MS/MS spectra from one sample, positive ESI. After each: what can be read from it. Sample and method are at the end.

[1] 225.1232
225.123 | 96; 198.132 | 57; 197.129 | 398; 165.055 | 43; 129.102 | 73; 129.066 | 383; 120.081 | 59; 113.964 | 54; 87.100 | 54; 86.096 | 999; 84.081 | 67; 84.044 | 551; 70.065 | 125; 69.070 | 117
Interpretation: The ion is C11H17N2O3+. Estimated probability 0.99. Eluted at 67 s.
Peak formulas, by exact mass: 69.070 = C5H9+ | 70.065 = C4H8N+ | 84.044 = C4H6NO+ | 84.081 = C5H10N+ | 86.096 = C5H12N+ | 120.081 = C8H10N+ | 129.066 = C5H9N2O2+ loss of C6H8O | 129.102 = C6H13N2O+ loss of C5H4O2 | 165.055 = C9H9O3+ loss of C2H8N2 | 197.129 = C10H17N2O2+ loss of CO | 225.123 = C11H17N2O3+ precursor

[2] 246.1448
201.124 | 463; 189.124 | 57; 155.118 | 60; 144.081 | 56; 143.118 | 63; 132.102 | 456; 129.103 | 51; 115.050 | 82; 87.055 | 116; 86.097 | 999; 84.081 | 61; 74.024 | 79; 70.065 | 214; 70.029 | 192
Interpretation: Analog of aspartylleucine (CC(C)CC(NC(=O)C(N)CC(=O)O)C(=O)O); mass difference -0.9840, +HN -O. Ion C10H20N3O4+, neutral C10H19N3O4. Treat the relationship as a lead only. Eluted at 43 s.
Peak formulas, by exact mass: 70.029 = C3H4NO+ | 70.065 = C4H8N+ | 84.081 = C5H10N+ | 86.097 = C5H12N+ | 87.055 = C3H7N2O+ | 115.050 = C4H7N2O2+ | 129.103 = C6H13N2O+ | 132.102 = C6H14NO2+ | 143.118 = C7H15N2O+ | 155.118 = C8H15N2O+ loss of C2H5NO3 | 189.124 = C8H17N2O3+ loss of C2H3NO | 201.124 = C9H17N2O3+ loss of CH3NO

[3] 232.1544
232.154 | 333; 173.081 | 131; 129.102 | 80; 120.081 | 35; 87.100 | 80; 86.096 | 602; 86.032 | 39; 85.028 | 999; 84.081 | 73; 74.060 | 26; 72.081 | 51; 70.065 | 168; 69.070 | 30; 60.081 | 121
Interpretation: Fragments are those of a acylcarnitine. Mass fits CAR 4:0, C11H21NO4, as [M+H]+. Branching and the place of the chain on the backbone are not determined. Eluted at 43 s.
Peak formulas, by exact mass: 60.081 = C3H10N+ | 70.065 = C4H8N+ | 72.081 = C4H10N+ | 84.081 = C5H10N+ | 85.028 = C4H5O2+ | 86.096 = C5H12N+ | 173.081 = C8H13O4+ loss of C3H9N | 232.154 = C11H22NO4+ precursor

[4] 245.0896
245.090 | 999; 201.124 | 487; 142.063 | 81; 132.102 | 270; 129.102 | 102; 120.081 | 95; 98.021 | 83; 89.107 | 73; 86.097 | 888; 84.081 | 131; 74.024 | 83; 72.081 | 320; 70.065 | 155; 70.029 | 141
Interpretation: Ion C11H14N2NaO3+, likely [M+Na]+ of C11H14N2O3; structure open. Class: Carboxylic acids and derivatives. Estimated probability 0.98. Eluted at 54 s.
Peak formulas, by exact mass: 70.029 = C3H4NO+ | 70.065 = C4H8N+ | 72.081 = C4H10N+ | 74.024 = C2H4NO2+ | 84.081 = C5H10N+ | 86.097 = C5H12N+ | 98.021 = C2H5NNaO2+ | 120.081 = C8H10N+ | 142.063 = C8H9NNa+ | 245.090 = C11H14N2NaO3+ precursor

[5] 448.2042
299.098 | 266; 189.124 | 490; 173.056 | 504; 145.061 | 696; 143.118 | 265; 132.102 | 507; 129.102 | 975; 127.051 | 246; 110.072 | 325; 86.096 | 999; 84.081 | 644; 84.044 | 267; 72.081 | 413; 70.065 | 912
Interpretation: Ion C17H30N5O9+, likely [M+H]+ of C17H29N5O9; structure open. Class: Polypeptides. Estimated probability 0.99. Eluted at 59 s.
Peak formulas, by exact mass: 70.065 = C4H8N+ | 72.081 = C4H10N+ | 84.044 = C4H6NO+ | 84.081 = C5H10N+ | 86.096 = C5H12N+ | 110.072 = C5H8N3+ | 127.051 = C5H7N2O2+ | 129.102 = C6H13N2O+ | 132.102 = C6H14NO2+ | 143.118 = C7H15N2O+ | 145.061 = C5H9N2O3+ | 173.056 = C6H9N2O4+ | 189.124 = C8H17N2O3+ | 299.098 = C11H15N4O6+

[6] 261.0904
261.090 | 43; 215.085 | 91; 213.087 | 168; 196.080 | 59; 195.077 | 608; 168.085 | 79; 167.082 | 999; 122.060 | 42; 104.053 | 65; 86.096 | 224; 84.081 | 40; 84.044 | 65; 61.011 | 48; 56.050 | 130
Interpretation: Ion C10H17N2O4S+, likely [M+H]+ of C10H16N2O4S; structure open. Estimated probability 0.96. Eluted at 58 s.
Structure candidates for C10H16N2O4S [M+H]+, most likely first: 17% CSCCC1NC(=O)C(CCC(=O)O)NC1=O (in silico) | 83% none of these
Peak formulas, by exact mass: 56.050 = C3H6N+ | 61.011 = C2H5S+ | 84.044 = C4H6NO+ | 86.096 = C5H12N+ | 104.053 = C4H10NS+ | 122.060 = C7H8NO+ | 167.082 = C8H11N2O2+ loss of C2H6O2S | 195.077 = C9H11N2O3+ loss of CH6OS | 213.087 = C9H13N2O4+ loss of CH4S | 215.085 = C9H15N2O2S+ loss of CH2O2 | 261.090 = C10H17N2O4S+ precursor

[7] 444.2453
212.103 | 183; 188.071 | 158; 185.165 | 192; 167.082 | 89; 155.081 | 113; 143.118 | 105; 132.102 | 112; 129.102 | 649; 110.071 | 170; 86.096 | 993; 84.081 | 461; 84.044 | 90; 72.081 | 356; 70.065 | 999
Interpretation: Ion C19H34N5O7+, likely [M+H]+ of C19H33N5O7; structure open. Estimated probability 0.93. Eluted at 70 s.
Peak formulas, by exact mass: 70.065 = C4H8N+ | 72.081 = C4H10N+ | 84.044 = C4H6NO+ | 84.081 = C5H10N+ | 86.096 = C5H12N+ | 110.071 = C5H8N3+ | 129.102 = C6H13N2O+ | 132.102 = C6H14NO2+ | 143.118 = C7H15N2O+ | 155.081 = C7H11N2O2+ | 167.082 = C8H11N2O2+ | 185.165 = C10H21N2O+ | 188.071 = C11H10NO2+ | 212.103 = C9H14N3O3+

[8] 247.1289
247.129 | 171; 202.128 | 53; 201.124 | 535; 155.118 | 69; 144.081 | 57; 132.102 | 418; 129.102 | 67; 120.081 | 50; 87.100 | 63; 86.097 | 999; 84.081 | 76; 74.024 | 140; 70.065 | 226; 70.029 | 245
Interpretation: Ion C10H19N2O5+, likely [M+H]+ of C10H18N2O5; structure open. Estimated probability 0.96. Eluted at 44 s.
Structure candidates for C10H18N2O5 [M+H]+, most likely first: 43% beta-Aspartylleucine, CC(C)CC(NC(=O)CC(N)C(=O)O)C(=O)O | 3% Asp-Ile, CCC(C)C(NC(=O)C(N)CC(=O)O)C(=O)O | 54% none of these
Peak formulas, by exact mass: 70.029 = C3H4NO+ | 70.065 = C4H8N+ | 74.024 = C2H4NO2+ | 84.081 = C5H10N+ | 86.097 = C5H12N+ | 120.081 = C8H10N+ | 129.102 = C6H13N2O+ | 132.102 = C6H14NO2+ | 155.118 = C8H15N2O+ loss of C2H4O4 | 201.124 = C9H17N2O3+ loss of CH2O2 | 247.129 = C10H19N2O5+ precursor

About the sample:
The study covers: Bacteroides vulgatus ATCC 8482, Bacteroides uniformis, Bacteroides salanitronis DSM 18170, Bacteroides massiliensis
Instrument: Q Exactive
Study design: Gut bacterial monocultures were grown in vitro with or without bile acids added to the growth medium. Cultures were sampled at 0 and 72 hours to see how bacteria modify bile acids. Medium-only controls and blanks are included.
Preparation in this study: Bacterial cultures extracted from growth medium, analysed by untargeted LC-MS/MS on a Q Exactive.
Sample: treatment: no bile acids (control); strain: Fusobacterium mortiferum; material: bacterial culture; time: 72 h
Project: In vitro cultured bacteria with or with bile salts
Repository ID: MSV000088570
